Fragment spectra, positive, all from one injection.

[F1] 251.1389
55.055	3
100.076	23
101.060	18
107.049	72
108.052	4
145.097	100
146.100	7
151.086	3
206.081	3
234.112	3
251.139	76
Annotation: Composition C13H19N2O3+; not identified further. Eluted at 40 s.
Fragment ions: 251.139 C13H19N2O3+ precursor | 145.097 C6H13N2O2+ (C7H6O lost) | 107.049 C7H7O+ (C6H12N2O2 lost) | 101.060 C5H9O2+ (C8H10N2O lost) | 100.076 C5H10NO+ (C8H9NO2 lost)

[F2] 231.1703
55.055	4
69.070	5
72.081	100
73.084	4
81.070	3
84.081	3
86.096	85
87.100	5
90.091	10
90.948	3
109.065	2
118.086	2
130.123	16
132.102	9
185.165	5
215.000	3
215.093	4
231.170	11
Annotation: Tentative: ValylIsoleucine (C11H22N2O3, [M+H]+), CCC(C)C(NC(=O)C(N)C(C)C)C(=O)O, or a close isomer. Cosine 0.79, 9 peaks. Eluted at 49 s.
Fragment ions: 231.170 C11H23N2O3+ precursor | 185.165 C10H21N2O+ (CH2O2 lost) | 132.102 C6H14NO2+ (C5H9NO lost) | 86.096 C5H12N+ (C6H11NO3 lost) | 84.081 C5H10N+ (C6H13NO3 lost) | 72.081 C4H10N+ (C7H13NO3 lost) | 55.055 C4H7+ (C7H16N2O3 lost)

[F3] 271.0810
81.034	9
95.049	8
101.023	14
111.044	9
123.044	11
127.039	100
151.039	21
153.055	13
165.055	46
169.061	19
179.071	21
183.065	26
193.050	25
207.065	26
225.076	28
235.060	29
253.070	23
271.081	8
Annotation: Ion C12H15O7+, likely [M+H]+ of C12H14O7; structure open. Eluted at 37 s.
Fragment ions: 271.081 C12H15O7+ precursor | 253.070 C12H13O6+ (H2O lost) | 235.060 C12H11O5+ (2 H2O lost) | 225.076 C11H13O5+ (CH2O2 lost) | 207.065 C11H11O4+ (CH2O2 + H2O lost) | 193.050 C10H9O4+ (C2H6O3 lost) | 183.065 C9H11O4+ (C3H4O3 lost) | 179.071 C10H11O3+ (C2H4O4 lost) | 165.055 C9H9O3+ (C3H6O4 lost) | 153.055 C8H9O3+ (C4H6O4 lost) | 151.039 C8H7O3+ (C4H8O4 lost) | 127.039 C6H7O3+ (C6H8O4 lost) | 123.044 C7H7O2+ (C5H8O5 lost) | 111.044 C6H7O2+ (C6H8O5 lost) | 101.023 C4H5O3+ (C8H10O4 lost) | 95.049 C6H7O+ (C6H8O6 lost) | 81.034 C5H5O+ (C7H10O6 lost)

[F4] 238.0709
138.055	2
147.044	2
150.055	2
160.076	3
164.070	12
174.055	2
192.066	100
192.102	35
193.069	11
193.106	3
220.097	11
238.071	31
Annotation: Ion C11H12NO5+, likely [M+H]+ of C11H11NO5; structure open. Eluted at 43 s.
Fragment ions: 238.071 C11H12NO5+ precursor | 192.066 C10H10NO3+ (CH2O2 lost) | 164.070 C9H10NO2+ (C2H2O3 lost)

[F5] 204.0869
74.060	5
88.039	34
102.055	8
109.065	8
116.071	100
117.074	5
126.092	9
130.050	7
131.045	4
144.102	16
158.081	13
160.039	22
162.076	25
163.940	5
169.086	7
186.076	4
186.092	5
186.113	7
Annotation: Composition C8H14NO5+; not identified further. Eluted at 46 s.
Fragment ions: 186.076 C8H12NO4+ (H2O lost) | 162.076 C6H12NO4+ (C2H2O lost) | 158.081 C7H12NO3+ (CH2O2 lost) | 130.050 C5H8NO3+ (C3H6O2 lost) | 126.092 C7H12NO+ (CH2O4 lost) | 116.071 C5H10NO2+ (C3H4O3 lost) | 109.065 C7H9O+ (CH5NO4 lost) | 102.055 C4H8NO2+ (C4H6O3 lost) | 88.039 C3H6NO2+ (C5H8O3 lost) | 74.060 C3H8NO+ (C5H6O4 lost)

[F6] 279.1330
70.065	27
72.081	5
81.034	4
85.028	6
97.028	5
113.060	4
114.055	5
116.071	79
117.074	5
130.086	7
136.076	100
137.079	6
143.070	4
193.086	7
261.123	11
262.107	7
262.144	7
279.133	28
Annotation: C14H18N2O4, [M+H]+: tyrosyl-proline or an isomer (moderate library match). NC(Cc1ccc(O)cc1)C(=O)N1CCCC1C(=O)O. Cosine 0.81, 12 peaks. Eluted at 39 s.
Fragment ions: 279.133 C14H19N2O4+ precursor | 262.107 C14H16NO4+ (NH3 lost) | 136.076 C8H10NO+ (C6H9NO3 lost) | 116.071 C5H10NO2+ (C9H9NO2 lost) | 114.055 C5H8NO2+ (C9H11NO2 lost) | 85.028 C4H5O2+ (C10H14N2O2 lost) | 72.081 C4H10N+ | 70.065 C4H8N+

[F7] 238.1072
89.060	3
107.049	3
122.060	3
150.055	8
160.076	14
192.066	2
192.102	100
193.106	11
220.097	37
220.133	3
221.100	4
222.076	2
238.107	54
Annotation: Ion C12H16NO4+, likely [M+H]+ of C12H15NO4; structure open. Eluted at 40 s.
Fragment ions: 238.107 C12H16NO4+ precursor | 220.097 C12H14NO3+ (H2O lost) | 192.102 C11H14NO2+ (CH2O2 lost) | 160.076 C10H10NO+ (C2H6O3 lost) | 150.055 C8H8NO2+ (C4H8O2 lost)

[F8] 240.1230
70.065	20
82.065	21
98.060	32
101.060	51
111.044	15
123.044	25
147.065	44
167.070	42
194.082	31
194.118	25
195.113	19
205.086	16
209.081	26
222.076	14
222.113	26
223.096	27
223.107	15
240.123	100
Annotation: Ion C12H18NO4+, likely [M+H]+ of C12H17NO4; structure open. Eluted at 51 s.
Candidates, with the chance of each: CC(CO)NC(Cc1ccc(O)cc1)C(=O)O as [M+H]+ (0.16) | 3-(4-hydroxyphenyl)-2-(2-hydroxypropylamino)propanoic acid, CC(O)CNC(Cc1ccc(O)cc1)C(=O)O as [M+H]+ (0.12) | 6-(4-hydroxyphenyl)-6-oxohexanoic acid, O=C(O)CCCCC(=O)c1ccc(O)cc1 as [M+NH4]+ (0.03) | other (0.69)
Fragment ions: 240.123 C12H18NO4+ precursor | 223.096 C12H15O4+ (NH3 lost) | 222.113 C12H16NO3+ (H2O lost) | 209.081 C11H13O4+ (CH5N lost) | 205.086 C12H13O3+ (H2O + NH3 lost) | 194.118 C11H16NO2+ (CH2O2 lost) | 194.082 C10H12NO3+ (C2H6O lost) | 167.070 C9H11O3+ (C3H7NO lost) | 147.065 C6H11O4+ (C6H7N lost) | 123.044 C7H7O2+ (C5H11NO2 lost) | 111.044 C6H7O2+ (C6H11NO2 lost) | 101.060 C5H9O2+ (C7H9NO2 lost) | 98.060 C5H8NO+ (C7H10O3 lost) | 82.065 C5H8N+ (C7H10O4 lost) | 70.065 C4H8N+ (C8H10O4 lost)

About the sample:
Organism or sample type: Homo sapiens
Mass spectrometer: Q Exactive
This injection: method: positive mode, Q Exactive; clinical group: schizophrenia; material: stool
Title: Schizophrenia and aging study
